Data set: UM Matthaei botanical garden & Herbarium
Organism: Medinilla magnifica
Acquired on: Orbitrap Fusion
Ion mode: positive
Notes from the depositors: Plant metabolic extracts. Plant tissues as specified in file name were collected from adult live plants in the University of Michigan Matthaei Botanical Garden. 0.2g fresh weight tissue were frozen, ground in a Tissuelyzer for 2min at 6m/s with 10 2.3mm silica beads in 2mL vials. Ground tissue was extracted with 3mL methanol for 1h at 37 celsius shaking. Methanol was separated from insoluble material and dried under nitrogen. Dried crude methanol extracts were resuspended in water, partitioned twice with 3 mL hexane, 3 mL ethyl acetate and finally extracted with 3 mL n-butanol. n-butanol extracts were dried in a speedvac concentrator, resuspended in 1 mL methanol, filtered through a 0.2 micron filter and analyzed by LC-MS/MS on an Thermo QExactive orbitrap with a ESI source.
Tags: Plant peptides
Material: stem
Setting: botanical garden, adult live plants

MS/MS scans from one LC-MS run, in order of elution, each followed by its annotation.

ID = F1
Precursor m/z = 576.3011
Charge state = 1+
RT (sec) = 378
(69.0340 3)
(85.0288 64) "C4H5O2+"
(91.0393 4) "C3H7O3+"
(97.0287 15) "C5H5O2+"
(109.0286 4)
(127.0390 28) "C6H7O3+"
(145.0494 60) "C6H9O4+"
(163.0598 18) "C6H11O5+"
(217.1584 16) "C15H21O+"
(235.1688 100) "C15H23O2+"
(379.2108 4)
C27H46NO12+; most likely C27H42O12 as [M+NH4]+. No structure assigned. Likely class: Prenol lipids.

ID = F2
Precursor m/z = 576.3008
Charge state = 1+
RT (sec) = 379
(69.0341 4) "C4H5O+"
(85.0288 66) "C4H5O2+"
(91.0394 5) "C3H7O3+"
(97.0287 14) "C5H5O2+"
(109.0285 3)
(127.0389 32) "C6H7O3+"
(145.0494 59) "C6H9O4+"
(163.0597 18) "C6H11O5+"
(217.1584 16) "C15H21O+"
(235.1687 100) "C15H23O2+"
(379.2116 3)
C27H46NO12+; most likely C27H42O12 as [M+NH4]+. No structure assigned. Likely class: Prenol lipids.

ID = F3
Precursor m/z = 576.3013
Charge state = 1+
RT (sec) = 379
(61.0290 3)
(69.0341 4) "C4H5O+"
(85.0288 68) "C4H5O2+"
(91.0397 6) "C3H7O3+"
(97.0291 14) "C5H5O2+"
(127.0388 34) "C6H7O3+"
(145.0493 71) "C6H9O4+"
(163.0600 21) "C6H11O5+"
(165.9102 3)
(181.1089 3)
(189.1634 5) "C14H21+"
(217.1579 17) "C15H21O+"
(235.1688 100) "C15H23O2+"
(235.1926 5)
(260.3152 3)
(337.3808 6)
(337.4194 10)
(379.2124 5) "C21H31O6+"
C27H46NO12+; most likely C27H42O12 as [M+NH4]+. No structure assigned. Likely class: Prenol lipids.

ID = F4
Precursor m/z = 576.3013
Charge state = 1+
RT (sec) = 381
(61.0290 5) "C2H5O2+"
(81.0705 8) "C6H9+"
(85.0288 91) "C4H5O2+"
(91.0393 11) "C3H7O3+"
(97.0287 31) "C5H5O2+"
(109.0284 7) "C6H5O2+"
(127.0389 49) "C6H7O3+"
(145.0493 100) "C6H9O4+"
(161.1321 17) "C12H17+"
(163.0600 20) "C6H11O5+"
(173.0275 5)
(174.7878 6)
(189.1635 17) "C14H21+"
(217.1591 23) "C15H21O+"
(235.1686 69) "C15H23O2+"
(347.2016 6)
(508.5636 6)
(526.4009 6)
C27H46NO12+; most likely C27H42O12 as [M+NH4]+. No structure assigned. Likely class: Prenol lipids.

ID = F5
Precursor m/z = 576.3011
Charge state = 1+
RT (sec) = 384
(67.0950 6)
(85.0288 97) "C4H5O2+"
(91.0392 9) "C3H7O3+"
(95.0858 7) "C7H11+"
(97.0289 16) "C5H5O2+"
(127.0392 40) "C6H7O3+"
(145.0493 100) "C6H9O4+"
(161.1325 20) "C12H17+"
(163.0600 32) "C6H11O5+"
(189.1634 27) "C14H21+"
(204.2005 7)
(217.1578 20) "C15H21O+"
(235.1686 37) "C15H23O2+"
(399.7193 7)
C27H46NO12+; most likely C27H42O12 as [M+NH4]+. No structure assigned.

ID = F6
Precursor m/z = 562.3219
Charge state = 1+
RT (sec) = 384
(81.0701 8) "C6H9+"
(85.0288 60) "C4H5O2+"
(95.0858 15) "C7H11+"
(97.0287 9) "C5H5O2+"
(105.0700 34) "C8H9+"
(107.0858 10) "C8H11+"
(109.1012 9) "C8H13+"
(119.0856 94) "C9H11+"
(121.9673 6)
(123.1173 6) "C9H15+"
(127.0386 28) "C6H7O3+"
(133.1011 22) "C10H13+"
(145.0494 58) "C6H9O4+"
(147.1166 29) "C11H15+"
(161.1325 10) "C12H17+"
(163.0599 15) "C6H11O5+"
(203.1792 100) "C15H23+"
(420.3576 6)
C27H48NO11+; most likely C27H44O11 as [M+NH4]+. No structure assigned.

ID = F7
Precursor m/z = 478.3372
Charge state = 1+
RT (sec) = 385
(60.0451 34) "C2H6NO+"
(85.0289 4) "C4H5O2+"
(206.1024 5) "C8H16NO5+"
(224.1126 5) "C8H18NO6+"
(280.2626 11) "C18H34NO+"
(298.2738 15) "C18H36NO2+"
(316.2841 100) "C18H38NO3+"
(358.2948 5) "C20H40NO4+"
(460.3251 4)
(478.3368 27) "precursor"
The ion is C24H48NO8+. Likely class: Sphingolipids.

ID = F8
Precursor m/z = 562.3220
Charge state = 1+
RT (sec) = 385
(85.0288 54) "C4H5O2+"
(91.0394 5) "C3H7O3+"
(95.0859 11) "C7H11+"
(97.0289 11) "C5H5O2+"
(105.0701 35) "C8H9+"
(107.0859 11) "C8H11+"
(109.1015 10) "C8H13+"
(119.0856 100) "C9H11+"
(121.1014 8) "C9H13+"
(123.1166 6) "C9H15+"
(127.0391 28) "C6H7O3+"
(133.1011 20) "C10H13+"
(145.0494 57) "C6H9O4+"
(147.1170 25) "C11H15+"
(161.1321 12) "C12H17+"
(163.0599 18) "C6H11O5+"
(175.1485 6) "C13H19+"
(203.1792 81) "C15H23+"
C27H48NO11+; most likely C27H44O11 as [M+NH4]+. No structure assigned.

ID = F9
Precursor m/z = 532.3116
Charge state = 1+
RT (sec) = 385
(55.0549 6) "C4H7+"
(69.0343 8) "C4H5O+"
(85.0288 5) "C4H5O2+"
(87.0445 14) "C4H7O2+"
(93.1030 5)
(95.0857 8) "C7H11+"
(97.0287 19) "C5H5O2+"
(97.1015 82) "C7H13+"
(107.0858 100) "C8H11+"
(109.1014 7) "C8H13+"
(115.0391 53) "C5H7O3+"
(133.0495 59) "C5H9O4+"
(145.0496 9) "C6H9O4+"
(147.1169 7) "C11H15+"
(150.0759 15) "C5H12NO4+"
(203.1790 52) "C15H23+"
(259.0807 7) "C11H15O7+"
(409.4175 5)
C26H46NO10+; most likely C26H42O10 as [M+NH4]+. No structure assigned.
Structure candidates for C26H42O10 [M+NH4]+, most likely first: 0.11 CC1=CC=CC2(C)CCC(C(C)(C)OC3OC(COC4OCC(O)(CO)C4O)C(O)C(O)C3O)CC12 (in silico) | 0.89 other

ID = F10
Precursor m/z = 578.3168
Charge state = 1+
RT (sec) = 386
(69.0342 5) "C4H5O+"
(81.0704 5) "C6H9+"
(85.0288 100) "C4H5O2+"
(91.0393 8) "C3H7O3+"
(95.0859 11) "C7H11+"
(97.0287 27) "C5H5O2+"
(109.0286 8) "C6H5O2+"
(109.1015 5) "C8H13+"
(127.0389 52) "C6H7O3+"
(135.1167 13) "C10H15+"
(144.0659 5)
(145.0493 94) "C6H9O4+"
(163.0599 23) "C6H11O5+"
(180.0865 6) "C6H14NO5+"
(191.1792 88) "C14H23+"
(219.1738 7) "C15H23O+"
(237.1839 14) "C15H25O2+"
(381.2278 14) "C21H33O6+"
C27H48NO12+; most likely C27H44O12 as [M+NH4]+. No structure assigned.

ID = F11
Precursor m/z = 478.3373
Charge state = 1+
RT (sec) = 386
(60.0451 29) "C2H6NO+"
(206.1018 4) "C8H16NO5+"
(224.1123 6) "C8H18NO6+"
(280.2620 7)
(298.2737 16) "C18H36NO2+"
(316.2840 100) "C18H38NO3+"
(358.2935 7)
(460.3271 5) "C24H46NO7+"
(478.3369 37) "precursor"
The ion is C24H48NO8+. Likely class: Sphingolipids.

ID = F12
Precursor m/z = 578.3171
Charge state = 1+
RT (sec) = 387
(69.0342 4) "C4H5O+"
(81.0704 6) "C6H9+"
(85.0288 100) "C4H5O2+"
(91.0394 6) "C3H7O3+"
(95.0858 8) "C7H11+"
(97.0287 24) "C5H5O2+"
(99.0443 5) "C5H7O2+"
(109.0284 6) "C6H5O2+"
(109.1014 5) "C8H13+"
(127.0389 48) "C6H7O3+"
(135.1167 13) "C10H15+"
(144.0656 5)
(145.0493 96) "C6H9O4+"
(163.0599 26) "C6H11O5+"
(191.1792 82) "C14H23+"
(219.1740 4) "C15H23O+"
(237.1847 13) "C15H25O2+"
(381.2263 17) "C21H33O6+"
C27H48NO12+; most likely C27H44O12 as [M+NH4]+. No structure assigned.

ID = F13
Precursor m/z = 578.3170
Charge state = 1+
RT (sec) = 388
(81.0704 5) "C6H9+"
(85.0288 100) "C4H5O2+"
(91.0393 6) "C3H7O3+"
(95.0859 13) "C7H11+"
(97.0287 25) "C5H5O2+"
(99.0443 4) "C5H7O2+"
(109.0287 8) "C6H5O2+"
(109.1013 5) "C8H13+"
(127.0389 47) "C6H7O3+"
(135.1166 13) "C10H15+"
(144.0652 4)
(145.0493 88) "C6H9O4+"
(163.0599 20) "C6H11O5+"
(191.1791 83) "C14H23+"
(219.1746 6) "C15H23O+"
(237.1841 13) "C15H25O2+"
(337.4099 7)
(381.2249 11)
C27H48NO12+; most likely C27H44O12 as [M+NH4]+. No structure assigned.

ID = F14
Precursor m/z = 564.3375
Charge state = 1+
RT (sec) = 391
(69.0341 5) "C4H5O+"
(81.0705 8) "C6H9+"
(85.0289 81) "C4H5O2+"
(91.0392 8) "C3H7O3+"
(95.0857 8) "C7H11+"
(97.0287 18) "C5H5O2+"
(99.0444 3)
(109.0287 4) "C6H5O2+"
(109.1014 7) "C8H13+"
(121.1012 11) "C9H13+"
(127.0390 40) "C6H7O3+"
(135.1168 6) "C10H15+"
(145.0494 100) "C6H9O4+"
(147.1169 4) "C11H15+"
(149.1324 7) "C11H17+"
(163.0598 27) "C6H11O5+"
(203.1792 50) "C15H23+"
(205.1946 24) "C15H25+"
C27H50NO11+; most likely C27H46O11 as [M+NH4]+. No structure assigned.
Structure candidates for C27H46O11 [M+NH4]+, most likely first: 0.15 CC(C)=CCCC(C)=CCCC(C)=CCOC1OC(CO)C(OC2OC(CO)C(O)C(O)C2O)C(O)C1O | 0.04 CC(C)=CCCC(C)=CCCC(C)=CCOC1OC(COC2OC(CO)C(O)C(O)C2O)C(O)C(O)C1O (in silico) | 0.81 other

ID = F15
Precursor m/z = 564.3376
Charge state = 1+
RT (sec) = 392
(81.0704 11) "C6H9+"
(85.0289 100) "C4H5O2+"
(91.0394 9) "C3H7O3+"
(95.0860 14) "C7H11+"
(97.0288 19) "C5H5O2+"
(107.0858 6) "C8H11+"
(109.0284 7) "C6H5O2+"
(109.1011 13) "C8H13+"
(121.1011 20) "C9H13+"
(127.0390 37) "C6H7O3+"
(135.1163 5) "C10H15+"
(145.0493 96) "C6H9O4+"
(149.1325 16) "C11H17+"
(163.0599 31) "C6H11O5+"
(203.1790 30) "C15H23+"
(205.1954 23) "C15H25+"
(337.3428 9)
(337.3788 8)
C27H50NO11+; most likely C27H46O11 as [M+NH4]+. No structure assigned.
Structure candidates for C27H46O11 [M+NH4]+, most likely first: 0.16 CC(C)=CCCC(C)=CCCC(C)=CCOC1OC(CO)C(OC2OC(CO)C(O)C(O)C2O)C(O)C1O | 0.04 CC(C)=CCCC(C)=CCCC(C)=CCOC1OC(COC2OC(CO)C(O)C(O)C2O)C(O)C(O)C1O (in silico) | 0.80 other

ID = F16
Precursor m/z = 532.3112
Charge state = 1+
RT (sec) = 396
(69.0339 5) "C4H5O+"
(85.0288 5) "C4H5O2+"
(87.0444 8) "C4H7O2+"
(97.0290 7) "C5H5O2+"
(105.0704 8) "C8H9+"
(115.0390 19) "C5H7O3+"
(119.0855 6) "C9H11+"
(123.1170 5) "C9H15+"
(133.0491 21) "C5H9O4+"
(133.1008 10) "C10H13+"
(147.1166 91) "C11H15+"
(150.0760 10) "C5H12NO4+"
(161.1324 13) "C12H17+"
(175.1494 4)
(183.9246 5)
(203.1790 100) "C15H23+"
(319.0110 5)
(341.2805 6)
C26H46NO10+; most likely C26H42O10 as [M+NH4]+. No structure assigned. Likely class: Prenol lipids.

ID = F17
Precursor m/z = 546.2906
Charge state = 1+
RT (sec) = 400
(57.0343 4)
(69.0342 16) "C4H5O+"
(85.0289 16) "C4H5O2+"
(87.0444 34) "C4H7O2+"
(97.0287 41) "C5H5O2+"
(115.0390 95) "C5H7O3+"
(127.0395 4) "C6H7O3+"
(133.0495 80) "C5H9O4+"
(145.0495 6) "C6H9O4+"
(196.9054 3)
(217.1584 19) "C15H21O+"
(233.1531 7) "C15H21O2+"
(235.1687 100) "C15H23O2+"
(241.0720 4) "C11H13O6+"
(349.2002 8) "C20H29O5+"
(426.8069 4)
(523.9234 4)
C26H44NO11+; most likely C26H40O11 as [M+NH4]+. No structure assigned. Likely class: Prenol lipids.

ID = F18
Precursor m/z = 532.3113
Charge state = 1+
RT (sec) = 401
(95.0857 8) "C7H11+"
(107.0857 11) "C8H11+"
(109.1014 22) "C8H13+"
(111.8840 5)
(115.0390 12) "C5H7O3+"
(133.0497 11) "C5H9O4+"
(133.1010 7) "C10H13+"
(147.1165 42) "C11H15+"
(150.0754 7) "C5H12NO4+"
(196.1166 6)
(203.1790 100) "C15H23+"
(337.3844 17)
(366.4346 6)
(451.3616 6)
(514.6635 6)
C26H46NO10+; most likely C26H42O10 as [M+NH4]+. No structure assigned.

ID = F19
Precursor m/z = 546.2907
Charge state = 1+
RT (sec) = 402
(69.0341 16) "C4H5O+"
(85.0288 12) "C4H5O2+"
(87.0445 21) "C4H7O2+"
(89.0601 4) "C4H9O2+"
(97.0286 37) "C5H5O2+"
(115.0390 93) "C5H7O3+"
(121.8975 3)
(133.0494 73) "C5H9O4+"
(133.0862 4)
(145.0486 5)
(207.2193 4)
(217.1585 13) "C15H21O+"
(235.1688 100) "C15H23O2+"
(272.1285 4)
(349.2009 5) "C20H29O5+"
C26H44NO11+; most likely C26H40O11 as [M+NH4]+. No structure assigned.

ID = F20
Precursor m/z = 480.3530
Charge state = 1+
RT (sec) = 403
(60.0451 31) "C2H6NO+"
(85.0288 3)
(102.0554 4) "C4H8NO2+"
(224.1121 5) "C8H18NO6+"
(282.2799 11) "C18H36NO+"
(300.2893 22) "C18H38NO2+"
(318.2997 100) "C18H40NO3+"
(360.3098 4)
(444.3293 4)
(462.3413 6) "C24H48NO7+"
(480.3521 30) "precursor"
The ion is C24H50NO8+.
